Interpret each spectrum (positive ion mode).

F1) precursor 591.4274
strong (>30%): 411.361 [C29H47O+] 412.367
medium (5-30%): 429.375 [C29H49O2+] 591.424 [precursor]
weak (<5%): 108.054 162.090 277.103 363.178 387.762 393.355 411.293 412.062 413.368 414.375 430.372 431.387 589.360 589.402
Result: Likely formula C35H58O7 ([M+H]+, ion C35H59O7+). (p = 0.93). Eluted at 435 s.
Candidates for C35H58O7 [M+H]+, with the chance of each: CCC(CCC(C)C1CCC2C3C(=O)C=C4CC(OC5OC(CO)C(O)C(O)C5O)CCC4(C)C3CCC12C)C(C)C 0.47; none of these 0.53

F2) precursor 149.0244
strong (>30%): 149.022 [precursor]
medium (5-30%): 93.034 [C6H5O+ loss of C2O2] 116.977 121.015 121.028 [C7H5O2+ loss of CO]
weak (<5%): 142.182
Result: The ion is C8H5O3+. (p = 0.93). Eluted at 503 s.

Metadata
Instrument: maXis
Method: C18 reverse phase, ESI positive, maXis
Run type: blank
Title: Shiseido skin samples
